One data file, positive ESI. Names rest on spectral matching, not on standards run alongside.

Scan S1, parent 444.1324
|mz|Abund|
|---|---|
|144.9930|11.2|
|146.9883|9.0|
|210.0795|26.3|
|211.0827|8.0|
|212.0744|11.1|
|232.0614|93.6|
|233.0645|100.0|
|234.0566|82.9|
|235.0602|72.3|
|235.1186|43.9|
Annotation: Unknown. Retention time: 75 s.

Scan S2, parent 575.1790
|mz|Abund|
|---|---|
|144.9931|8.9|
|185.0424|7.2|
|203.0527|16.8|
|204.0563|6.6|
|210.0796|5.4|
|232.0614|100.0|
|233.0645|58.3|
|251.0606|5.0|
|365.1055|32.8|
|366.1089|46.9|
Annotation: Not annotated. Retention time: 77 s.

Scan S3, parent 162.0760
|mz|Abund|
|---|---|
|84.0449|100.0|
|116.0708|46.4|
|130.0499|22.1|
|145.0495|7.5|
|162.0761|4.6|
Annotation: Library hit: Glutamic acid gamma methyl ester; C6H11NO4; [M+H]+; COC(=O)CCC(N)C(=O)O. Retention time: 77 s.
Peaks:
- m/z 84.0449 C4H6NO+ loss of C2H6O3
- m/z 116.0708 C5H10NO2+ loss of CH2O2
- m/z 130.0499 C5H8NO3+ loss of CH4O
- m/z 145.0495 C6H9O4+ loss of NH3
- m/z 162.0761 C6H12NO4+ (precursor)

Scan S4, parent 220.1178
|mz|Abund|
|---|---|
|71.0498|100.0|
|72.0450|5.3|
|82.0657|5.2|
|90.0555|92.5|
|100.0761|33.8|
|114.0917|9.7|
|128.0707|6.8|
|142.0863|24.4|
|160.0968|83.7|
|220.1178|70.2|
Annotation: Likely formula C9H17NO5 ([M+H]+, ion C9H18NO5+). Estimated probability 0.96. Retention time: 78 s.
Structure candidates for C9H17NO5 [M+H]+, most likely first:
- 0.27 pantothenic acid, CC(C)(CO)C(O)C(=O)NCCC(=O)O
- 0.73 something else
Peaks:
- m/z 71.0498 C4H7O+
- m/z 72.0450 C3H6NO+
- m/z 82.0657 C5H8N+
- m/z 90.0555 C3H8NO2+
- m/z 100.0761 C5H10NO+
- m/z 114.0917 C6H12NO+
- m/z 128.0707 C6H10NO2+ loss of C3H8O3
- m/z 142.0863 C7H12NO2+ loss of C2H6O3
- m/z 160.0968 C7H14NO3+ loss of C2H4O2
- m/z 220.1178 C9H18NO5+ (precursor)

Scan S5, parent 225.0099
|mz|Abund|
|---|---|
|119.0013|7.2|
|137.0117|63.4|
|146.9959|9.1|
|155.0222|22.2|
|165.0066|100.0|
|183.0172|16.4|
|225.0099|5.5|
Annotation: Ion formula probably C7H10KN2O2S+. Estimated probability 0.85. Retention time: 81 s.
Peaks:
- m/z 119.0013 C4H4KN2+
- m/z 137.0117 C4H6KN2O+ loss of C3H4OS
- m/z 146.9959 C5H4KN2O+ loss of C2H6OS
- m/z 155.0222 C4H8KN2O2+ loss of C3H2S
- m/z 165.0066 C5H6KN2O2+ loss of C2H4S
- m/z 225.0099 C7H10KN2O2S+ (precursor)

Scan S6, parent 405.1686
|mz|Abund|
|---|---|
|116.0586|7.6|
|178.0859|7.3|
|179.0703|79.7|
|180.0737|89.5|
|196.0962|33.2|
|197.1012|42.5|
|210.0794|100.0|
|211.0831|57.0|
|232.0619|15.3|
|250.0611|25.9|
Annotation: No confident match or formula. Retention time: 86 s.

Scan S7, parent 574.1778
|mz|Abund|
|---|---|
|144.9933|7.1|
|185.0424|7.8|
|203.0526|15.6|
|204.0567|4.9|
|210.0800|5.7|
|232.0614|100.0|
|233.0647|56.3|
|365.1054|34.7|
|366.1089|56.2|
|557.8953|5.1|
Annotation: No annotation. Retention time: 88 s.

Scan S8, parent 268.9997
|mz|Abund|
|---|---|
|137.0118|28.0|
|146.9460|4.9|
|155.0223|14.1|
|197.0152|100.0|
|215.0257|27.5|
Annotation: No annotation. Retention time: 89 s.

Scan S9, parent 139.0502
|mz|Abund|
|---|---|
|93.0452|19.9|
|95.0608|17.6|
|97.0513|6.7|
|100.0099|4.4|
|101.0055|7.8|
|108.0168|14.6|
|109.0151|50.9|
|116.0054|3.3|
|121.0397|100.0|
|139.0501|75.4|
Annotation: Likely formula C6H6N2O2 ([M+H]+, ion C6H7N2O2+). Estimated probability 0.96. Retention time: 90 s.
Structure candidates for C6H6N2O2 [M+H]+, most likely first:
- 0.43 Urocanic acid, O=C(O)C=Cc1cnc[nH]1
- 0.11 2-aminonicotinic acid, Nc1ncccc1C(=O)O
- 0.04 4-aminonicotinic acid, Nc1ccncc1C(=O)O
- 0.42 something else
Peaks:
- m/z 93.0452 C5H5N2+ loss of CH2O2
- m/z 95.0608 C5H7N2+ loss of CO2
- m/z 109.0151 C5H3NO2+•
- m/z 121.0397 C6H5N2O+ loss of H2O
- m/z 139.0501 C6H7N2O2+ (precursor)

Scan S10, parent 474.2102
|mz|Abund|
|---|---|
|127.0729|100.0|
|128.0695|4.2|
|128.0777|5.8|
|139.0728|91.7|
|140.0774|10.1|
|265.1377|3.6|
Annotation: Unassigned. Retention time: 99 s.

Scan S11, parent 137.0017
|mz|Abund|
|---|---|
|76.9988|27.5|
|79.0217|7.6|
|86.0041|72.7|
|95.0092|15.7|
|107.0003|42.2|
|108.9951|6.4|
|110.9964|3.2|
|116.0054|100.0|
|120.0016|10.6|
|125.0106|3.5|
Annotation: No confident match or formula. Retention time: 104 s.

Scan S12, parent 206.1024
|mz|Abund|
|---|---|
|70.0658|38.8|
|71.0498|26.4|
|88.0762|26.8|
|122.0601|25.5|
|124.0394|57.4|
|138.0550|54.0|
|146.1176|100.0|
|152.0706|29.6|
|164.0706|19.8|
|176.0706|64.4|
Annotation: The ion is C8H16NO5+. Estimated probability 0.92. Retention time: 108 s.
Structure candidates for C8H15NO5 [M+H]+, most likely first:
- 0.14 Casuarine, OCC1C(O)C(O)C2C(O)C(O)CN12
- 0.86 something else
Peaks:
- m/z 70.0658 C4H8N+
- m/z 71.0498 C4H7O+
- m/z 88.0762 C4H10NO+
- m/z 122.0601 C7H8NO+ loss of CH8O4
- m/z 124.0394 C6H6NO2+ loss of C2H10O3
- m/z 138.0550 C7H8NO2+ loss of CH8O3
- m/z 152.0706 C8H10NO2+ loss of 3 H2O

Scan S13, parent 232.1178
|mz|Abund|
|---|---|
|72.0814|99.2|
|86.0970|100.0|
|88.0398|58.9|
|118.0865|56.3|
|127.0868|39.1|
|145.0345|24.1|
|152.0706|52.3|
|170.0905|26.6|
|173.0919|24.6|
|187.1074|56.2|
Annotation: Likely formula C10H17NO5 ([M+H]+, ion C10H18NO5+). Likely class: Carboxylic acids and derivatives. Estimated probability 0.90. Retention time: 111 s.
Peaks:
- m/z 72.0814 C4H10N+
- m/z 86.0970 C5H12N+
- m/z 88.0398 C3H6NO2+
- m/z 118.0865 C5H12NO2+
- m/z 152.0706 C8H10NO2+ loss of C2H8O3

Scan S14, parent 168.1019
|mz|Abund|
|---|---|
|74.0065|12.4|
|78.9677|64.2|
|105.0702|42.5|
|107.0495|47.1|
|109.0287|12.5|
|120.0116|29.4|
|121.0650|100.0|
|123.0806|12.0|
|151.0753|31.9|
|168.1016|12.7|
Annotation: The ion is C9H14NO2+. Estimated probability 0.99. Retention time: 113 s.
Peaks:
- m/z 105.0702 C8H9+ loss of CH5NO2
- m/z 107.0495 C7H7O+ loss of C2H7NO
- m/z 109.0287 C6H5O2+ loss of C3H9N
- m/z 121.0650 C8H9O+ loss of CH5NO
- m/z 123.0806 C8H11O+ loss of CH3NO
- m/z 151.0753 C9H11O2+ loss of NH3
- m/z 168.1016 C9H14NO2+ (precursor)

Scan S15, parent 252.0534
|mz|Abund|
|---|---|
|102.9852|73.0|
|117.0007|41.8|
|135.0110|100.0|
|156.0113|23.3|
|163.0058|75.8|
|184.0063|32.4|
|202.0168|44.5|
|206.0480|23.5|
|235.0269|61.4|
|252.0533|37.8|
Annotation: Likely formula C8H13NO6S ([M+H]+, ion C8H14NO6S+). Likely class: Carboxylic acids and derivatives. Estimated probability 0.97. Retention time: 114 s.
Structure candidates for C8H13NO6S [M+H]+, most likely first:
- 0.11 COC(=O)CC(SCC(N)C(=O)O)C(=O)O
- 0.09 COC(=O)C(CC(=O)O)SCC(N)C(=O)O
- 0.80 something else
Peaks:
- m/z 102.9852 C3H3O2S+
- m/z 117.0007 C4H5O2S+
- m/z 135.0110 C4H7O3S+
- m/z 156.0113 C6H6NO2S+ loss of C2H8O4
- m/z 163.0058 C5H7O4S+ loss of C3H7NO2
- m/z 184.0063 C7H6NO3S+ loss of CH8O3
- m/z 202.0168 C7H8NO4S+ loss of CH6O2
- m/z 206.0480 C7H12NO4S+ loss of CH2O2
- m/z 235.0269 C8H11O6S+ loss of NH3
- m/z 252.0533 C8H14NO6S+ (precursor)

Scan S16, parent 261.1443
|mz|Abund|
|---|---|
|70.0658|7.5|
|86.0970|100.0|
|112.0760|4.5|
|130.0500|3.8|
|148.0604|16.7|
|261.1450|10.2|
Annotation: [M+H]+ of Leu-Glu (C11H20N2O5); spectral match. CC(C)CC(N)C(=O)NC(CCC(=O)O)C(=O)O The spectrum does not separate it from Isoleucylglutamate (CCC(C)C(N)C(=O)NC(CCC(=O)O)C(=O)O). Class: Carboxylic acids and derivatives. Retention time: 115 s.
Peaks:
- m/z 70.0658 C4H8N+
- m/z 86.0970 C5H12N+
- m/z 130.0500 C5H8NO3+
- m/z 148.0604 C5H10NO4+
- m/z 261.1450 C11H21N2O5+ (precursor)

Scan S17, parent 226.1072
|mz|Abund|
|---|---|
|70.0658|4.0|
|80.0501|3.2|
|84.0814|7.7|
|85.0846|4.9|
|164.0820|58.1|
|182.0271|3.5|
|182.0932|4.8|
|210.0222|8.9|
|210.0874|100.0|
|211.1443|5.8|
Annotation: Unassigned. Retention time: 116 s.

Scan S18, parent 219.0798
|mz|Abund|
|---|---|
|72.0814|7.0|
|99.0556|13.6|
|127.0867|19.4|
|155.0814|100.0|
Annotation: Likely formula C8H14N2O3S ([M+H]+, ion C8H15N2O3S+). Likely class: Carboxylic acids and derivatives. Estimated probability 0.99. Retention time: 117 s.
Structure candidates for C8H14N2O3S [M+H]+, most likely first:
- 0.10 CC1NC(=O)C(CC[S+](C)[O-])NC1=O (in silico)
- 0.90 something else
Peaks:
- m/z 72.0814 C4H10N+
- m/z 99.0556 C4H7N2O+
- m/z 127.0867 C6H11N2O+ loss of C2H4O2S
- m/z 155.0814 C7H11N2O2+ loss of CH4OS

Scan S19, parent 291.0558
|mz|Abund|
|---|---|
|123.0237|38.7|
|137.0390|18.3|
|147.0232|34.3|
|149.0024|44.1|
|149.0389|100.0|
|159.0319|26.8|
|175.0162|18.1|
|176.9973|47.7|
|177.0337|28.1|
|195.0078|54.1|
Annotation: Not annotated. Retention time: 128 s.

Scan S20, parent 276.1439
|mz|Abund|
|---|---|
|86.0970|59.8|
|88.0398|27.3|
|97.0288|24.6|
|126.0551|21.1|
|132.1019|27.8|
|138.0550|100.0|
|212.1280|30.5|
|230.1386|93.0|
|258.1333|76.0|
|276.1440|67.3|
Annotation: The ion is C12H22NO6+. Likely class: Carboxylic acids and derivatives. Estimated probability 1.00. Retention time: 130 s.
Structure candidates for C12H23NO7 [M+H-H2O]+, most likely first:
- 0.24 CC(C)CC(NC(C=O)C(O)C(O)C(O)CO)C(=O)O
- 0.06 CC(C)CC(NCC(=O)C(O)C(O)C(O)CO)C(=O)O
- 0.70 something else
Peaks:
- m/z 86.0970 C5H12N+
- m/z 88.0398 C3H6NO2+
- m/z 97.0288 C5H5O2+
- m/z 126.0551 C6H8NO2+
- m/z 132.1019 C6H14NO2+
- m/z 138.0550 C7H8NO2+
- m/z 212.1280 C11H18NO3+ loss of CH2O2 + H2O
- m/z 230.1386 C11H20NO4+ loss of CH2O2
- m/z 258.1333 C12H20NO5+ loss of H2O
- m/z 276.1440 C12H22NO6+ (precursor)

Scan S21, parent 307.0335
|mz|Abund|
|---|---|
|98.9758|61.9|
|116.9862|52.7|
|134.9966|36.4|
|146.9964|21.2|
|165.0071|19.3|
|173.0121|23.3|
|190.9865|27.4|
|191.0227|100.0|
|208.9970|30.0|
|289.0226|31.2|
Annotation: Unknown. Retention time: 132 s.

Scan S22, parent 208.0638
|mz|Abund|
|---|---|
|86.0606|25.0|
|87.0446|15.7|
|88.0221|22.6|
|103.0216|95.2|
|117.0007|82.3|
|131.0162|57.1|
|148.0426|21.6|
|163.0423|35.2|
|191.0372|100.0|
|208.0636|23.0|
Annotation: Likely formula C7H13NO4S ([M+H]+, ion C7H14NO4S+). Likely class: Carboxylic acids and derivatives. Estimated probability 0.97. Retention time: 133 s.
Peaks:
- m/z 86.0606 C4H8NO+
- m/z 87.0446 C4H7O2+
- m/z 88.0221 C3H6NS+
- m/z 103.0216 C4H7OS+
- m/z 117.0007 C4H5O2S+ loss of C3H9NO2
- m/z 131.0162 C5H7O2S+ loss of C2H7NO2
- m/z 148.0426 C5H10NO2S+ loss of C2H4O2
- m/z 163.0423 C6H11O3S+ loss of CH3NO
- m/z 191.0372 C7H11O4S+ loss of NH3
- m/z 208.0636 C7H14NO4S+ (precursor)

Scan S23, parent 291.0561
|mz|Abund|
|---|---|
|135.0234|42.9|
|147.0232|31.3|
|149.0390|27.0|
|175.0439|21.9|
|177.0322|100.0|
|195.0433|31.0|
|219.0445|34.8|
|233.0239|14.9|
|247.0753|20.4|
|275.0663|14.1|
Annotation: Not annotated. Retention time: 134 s.

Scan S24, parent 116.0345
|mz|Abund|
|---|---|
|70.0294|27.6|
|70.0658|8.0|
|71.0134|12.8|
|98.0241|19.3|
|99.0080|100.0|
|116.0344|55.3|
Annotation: The ion is C4H6NO3+. Estimated probability 1.00. Retention time: 136 s.
Peaks:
- m/z 70.0294 C3H4NO+ loss of CH2O2
- m/z 71.0134 C3H3O2+ loss of CH3NO
- m/z 98.0241 C4H4NO2+ loss of H2O
- m/z 99.0080 C4H3O3+ loss of NH3
- m/z 116.0344 C4H6NO3+ (precursor)

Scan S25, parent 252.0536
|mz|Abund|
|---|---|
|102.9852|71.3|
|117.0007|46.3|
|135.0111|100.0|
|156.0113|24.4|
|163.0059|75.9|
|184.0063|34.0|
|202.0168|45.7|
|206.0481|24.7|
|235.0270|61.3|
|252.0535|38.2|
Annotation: Likely formula C8H13NO6S ([M+H]+, ion C8H14NO6S+). Likely class: Carboxylic acids and derivatives. Estimated probability 0.97. Retention time: 138 s.
Structure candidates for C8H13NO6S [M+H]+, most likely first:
- 0.11 COC(=O)CC(SCC(N)C(=O)O)C(=O)O
- 0.09 COC(=O)C(CC(=O)O)SCC(N)C(=O)O
- 0.80 something else
Peaks:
- m/z 102.9852 C3H3O2S+
- m/z 117.0007 C4H5O2S+
- m/z 135.0111 C4H7O3S+
- m/z 156.0113 C6H6NO2S+ loss of C2H8O4
- m/z 163.0059 C5H7O4S+ loss of C3H7NO2
- m/z 184.0063 C7H6NO3S+ loss of CH8O3
- m/z 202.0168 C7H8NO4S+ loss of CH6O2
- m/z 206.0481 C7H12NO4S+ loss of CH2O2
- m/z 235.0270 C8H11O6S+ loss of NH3
- m/z 252.0535 C8H14NO6S+ (precursor)

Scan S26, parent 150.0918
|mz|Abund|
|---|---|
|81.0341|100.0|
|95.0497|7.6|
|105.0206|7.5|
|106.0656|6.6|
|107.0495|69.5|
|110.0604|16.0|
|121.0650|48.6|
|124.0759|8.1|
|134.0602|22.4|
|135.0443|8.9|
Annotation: The ion is C9H12NO+. Estimated probability 0.96. Retention time: 139 s.
Peaks:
- m/z 81.0341 C5H5O+ loss of C4H7N
- m/z 95.0497 C6H7O+ loss of C3H5N
- m/z 106.0656 C7H8N+ loss of C2H4O
- m/z 107.0495 C7H7O+ loss of C2H5N
- m/z 110.0604 C6H8NO+ loss of C3H4
- m/z 121.0650 C8H9O+ loss of CH3N
- m/z 124.0759 C7H10NO+ loss of C2H2
- m/z 134.0602 C8H8NO+ loss of CH4

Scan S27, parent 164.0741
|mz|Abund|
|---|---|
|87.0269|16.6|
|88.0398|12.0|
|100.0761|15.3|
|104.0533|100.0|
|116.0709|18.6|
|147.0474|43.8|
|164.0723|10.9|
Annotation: The ion is C6H14NO2S+. Likely class: Carboxylic acids and derivatives. Estimated probability 1.00. Retention time: 139 s.
Peaks:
- m/z 87.0269 C4H7S+ loss of C2H7NO2
- m/z 88.0398 C3H6NO2+ loss of C3H8S
- m/z 100.0761 C5H10NO+ loss of CH4OS
- m/z 104.0533 C4H10NS+ loss of C2H4O2
- m/z 116.0709 C5H10NO2+ loss of CH4S
- m/z 147.0474 C6H11O2S+ loss of NH3
- m/z 164.0723 C6H14NO2S+ (precursor)

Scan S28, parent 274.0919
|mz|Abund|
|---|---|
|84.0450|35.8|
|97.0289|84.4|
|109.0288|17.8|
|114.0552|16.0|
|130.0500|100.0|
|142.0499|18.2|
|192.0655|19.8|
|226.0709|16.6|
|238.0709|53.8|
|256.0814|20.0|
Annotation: The ion is C11H16NO7+. Likely class: Carboxylic acids and derivatives. Estimated probability 0.99. Retention time: 148 s.
Structure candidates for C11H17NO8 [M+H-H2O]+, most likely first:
- 0.12 N-Fructosyl pyroglutamate, O=C(O)C1CCC(=O)N1CC1(O)OC(CO)C(O)C1O
- 0.07 O=C(O)C1CCC(=O)N1CC1(O)OCC(O)C(O)C1O
- 0.04 O=C(CN1C(=O)CCC1C(=O)O)C(O)C(O)C(O)CO
- 0.77 something else
Peaks:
- m/z 84.0450 C4H6NO+
- m/z 97.0289 C5H5O2+
- m/z 109.0288 C6H5O2+
- m/z 114.0552 C5H8NO2+
- m/z 130.0500 C5H8NO3+
- m/z 142.0499 C6H8NO3+
- m/z 192.0655 C10H10NO3+ loss of CH6O4
- m/z 226.0709 C10H12NO5+ loss of CH4O2
- m/z 238.0709 C11H12NO5+ loss of 2 H2O
- m/z 256.0814 C11H14NO6+ loss of H2O

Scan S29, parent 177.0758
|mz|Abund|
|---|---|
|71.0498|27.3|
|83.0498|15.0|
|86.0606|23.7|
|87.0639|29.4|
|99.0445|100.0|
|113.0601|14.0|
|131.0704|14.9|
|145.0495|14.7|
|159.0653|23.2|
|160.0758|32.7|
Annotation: Likely formula C7H12O5 ([M+H]+, ion C7H13O5+). Estimated probability 0.94. Retention time: 150 s.
Peaks:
- m/z 71.0498 C4H7O+
- m/z 83.0498 C5H7O+ loss of C2H6O4
- m/z 99.0445 C5H7O2+ loss of C2H6O3
- m/z 113.0601 C6H9O2+ loss of CH2O2 + H2O
- m/z 131.0704 C6H11O3+ loss of CH2O2
- m/z 145.0495 C6H9O4+ loss of CH4O
- m/z 159.0653 C7H11O4+ loss of H2O

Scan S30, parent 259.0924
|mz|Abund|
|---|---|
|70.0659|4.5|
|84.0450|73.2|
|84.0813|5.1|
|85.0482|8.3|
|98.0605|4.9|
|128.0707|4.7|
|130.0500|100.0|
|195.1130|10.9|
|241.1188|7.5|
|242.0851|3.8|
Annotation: The ion is C10H15N2O6+. Likely class: Carboxylic acids and derivatives. Estimated probability 1.00. Retention time: 151 s.
Peaks:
- m/z 70.0659 C4H8N+
- m/z 84.0450 C4H6NO+
- m/z 84.0813 C5H10N+
- m/z 98.0605 C5H8NO+
- m/z 128.0707 C6H10NO2+
- m/z 130.0500 C5H8NO3+

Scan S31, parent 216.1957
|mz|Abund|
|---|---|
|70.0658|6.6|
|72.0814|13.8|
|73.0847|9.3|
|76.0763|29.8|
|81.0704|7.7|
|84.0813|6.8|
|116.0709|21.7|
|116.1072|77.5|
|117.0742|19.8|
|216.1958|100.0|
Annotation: Likely formula C12H25NO2 ([M+H]+, ion C12H26NO2+). Estimated probability 0.93. Retention time: 152 s.
Structure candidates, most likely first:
- 0.15 1-(2-hydroxypropyl)-2,2,6,6-tetramethylpiperidin-4-ol, CC(O)CN1C(C)(C)CC(O)CC1(C)C as [M+H]+
- 0.08 1-(3-hydroxypropyl)-2,2,6,6-tetramethylpiperidin-4-ol, CC1(C)CC(O)CC(C)(C)N1CCCO as [M+H]+ (in silico)
- 0.03 CC1(C)CC(O)CC(C)(C)[N+]1(C)CCO as [M]+
- 0.74 something else
Peaks:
- m/z 70.0658 C4H8N+
- m/z 72.0814 C4H10N+
- m/z 76.0763 C3H10NO+
- m/z 81.0704 C6H9+
- m/z 84.0813 C5H10N+
- m/z 116.0709 C5H10NO2+
- m/z 116.1072 C6H14NO+
- m/z 216.1958 C12H26NO2+ (precursor)

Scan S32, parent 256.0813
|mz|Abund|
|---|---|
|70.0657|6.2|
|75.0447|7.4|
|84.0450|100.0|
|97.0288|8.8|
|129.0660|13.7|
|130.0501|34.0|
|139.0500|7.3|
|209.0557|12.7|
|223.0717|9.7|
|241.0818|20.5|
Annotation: The ion is C11H14NO6+. Estimated probability 0.91. Retention time: 155 s.
Structure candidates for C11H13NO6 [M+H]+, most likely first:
- 0.31 ribosylnicotinic acid, O=C([O-])c1ccc[n+](C2OC(CO)C(O)C2O)c1
- 0.69 something else
Peaks:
- m/z 70.0657 C4H8N+
- m/z 75.0447 C3H7O2+
- m/z 84.0450 C4H6NO+
- m/z 97.0288 C5H5O2+
- m/z 130.0501 C5H8NO3+

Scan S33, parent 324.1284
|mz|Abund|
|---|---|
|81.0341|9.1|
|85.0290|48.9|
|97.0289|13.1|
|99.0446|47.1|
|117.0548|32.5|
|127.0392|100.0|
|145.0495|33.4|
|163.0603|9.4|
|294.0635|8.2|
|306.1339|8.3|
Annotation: Likely formula C12H18O9 ([M+NH4]+, ion C12H22NO9+). Estimated probability 0.95. Retention time: 159 s.
Peaks:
- m/z 81.0341 C5H5O+
- m/z 85.0290 C4H5O2+
- m/z 97.0289 C5H5O2+
- m/z 99.0446 C5H7O2+
- m/z 117.0548 C5H9O3+
- m/z 127.0392 C6H7O3+
- m/z 145.0495 C6H9O4+
- m/z 163.0603 C6H11O5+

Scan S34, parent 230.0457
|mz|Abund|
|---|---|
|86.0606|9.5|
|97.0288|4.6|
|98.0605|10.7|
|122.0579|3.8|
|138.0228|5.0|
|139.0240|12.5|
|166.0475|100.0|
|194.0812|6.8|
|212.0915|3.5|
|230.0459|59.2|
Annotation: Likely formula C7H13NO4S ([M+Na]+, ion C7H13NNaO4S+). Likely class: Carboxylic acids and derivatives. Estimated probability 0.97. Retention time: 160 s.
Structure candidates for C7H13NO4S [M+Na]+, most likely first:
- 0.44 N-Acetylmethionine sulfoxide, CC(=O)NC(CCS(C)=O)C(=O)O
- 0.56 something else
Peaks:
- m/z 86.0606 C4H8NO+
- m/z 97.0288 C5H5O2+
- m/z 98.0605 C5H8NO+
- m/z 138.0228 C3H8NO3S+ loss of C4H5NaO
- m/z 166.0475 C6H9NNaO3+ loss of CH4OS
- m/z 230.0459 C7H13NNaO4S+ (precursor)

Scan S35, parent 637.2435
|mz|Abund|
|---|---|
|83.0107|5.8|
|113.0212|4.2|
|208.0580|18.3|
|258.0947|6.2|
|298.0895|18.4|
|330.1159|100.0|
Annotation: The ion is C24H42N2NaO16+. Likely class: Organooxygen compounds. Estimated probability 0.96. Retention time: 160 s.
Peaks:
- m/z 83.0107 C2H4NaO2+
- m/z 113.0212 C3H6NaO3+
- m/z 208.0580 C8H11NNaO4+
- m/z 258.0947 C9H17NNaO6+
- m/z 298.0895 C11H17NNaO7+

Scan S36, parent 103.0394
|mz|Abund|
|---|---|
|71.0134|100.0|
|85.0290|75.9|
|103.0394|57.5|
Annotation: Likely formula C4H6O3 ([M+H]+, ion C4H7O3+). Estimated probability 0.90. Retention time: 161 s.
Structure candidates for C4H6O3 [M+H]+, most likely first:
- 0.07 Methyl 3-oxopropanoate, COC(=O)CC=O
- 0.03 Acetoacetic acid, CC(=O)CC(=O)O
- 0.90 something else
Peaks:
- m/z 71.0134 C3H3O2+ loss of CH4O
- m/z 85.0290 C4H5O2+ loss of H2O
- m/z 103.0394 C4H7O3+ (precursor)

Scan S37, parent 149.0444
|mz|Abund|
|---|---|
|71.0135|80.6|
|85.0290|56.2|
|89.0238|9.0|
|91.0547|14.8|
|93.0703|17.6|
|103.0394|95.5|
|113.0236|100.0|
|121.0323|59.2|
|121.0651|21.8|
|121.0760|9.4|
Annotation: Likely formula C5H8O5 ([M+H]+, ion C5H9O5+). Estimated probability 0.97. Retention time: 163 s.
Peaks:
- m/z 71.0135 C3H3O2+ loss of C2H6O3
- m/z 85.0290 C4H5O2+ loss of CH2O2 + H2O
- m/z 89.0238 C3H5O3+ loss of C2H4O2
- m/z 103.0394 C4H7O3+ loss of CH2O2
- m/z 113.0236 C5H5O3+ loss of 2 H2O

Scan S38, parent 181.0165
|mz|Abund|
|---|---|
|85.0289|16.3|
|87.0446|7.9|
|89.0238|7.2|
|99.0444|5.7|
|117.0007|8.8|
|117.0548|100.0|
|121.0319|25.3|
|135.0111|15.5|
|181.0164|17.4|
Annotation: The ion is C5H9O5S+. Estimated probability 0.90. Retention time: 165 s.
Peaks:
- m/z 85.0289 C4H5O2+ loss of CH4O3S
- m/z 87.0446 C4H7O2+ loss of CH2O3S
- m/z 89.0238 C3H5O3+ loss of C2H4O2S
- m/z 99.0444 C5H7O2+ loss of H2O3S
- m/z 117.0007 C4H5O2S+ loss of CH2O2 + H2O
- m/z 117.0548 C5H9O3+ loss of O2S
- m/z 135.0111 C4H7O3S+ loss of CH2O2
- m/z 181.0164 C5H9O5S+ (precursor)

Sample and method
Mass spectrometer: Q Exactive
Sample metadata: run type: medium control; extract: methanol
Dataset: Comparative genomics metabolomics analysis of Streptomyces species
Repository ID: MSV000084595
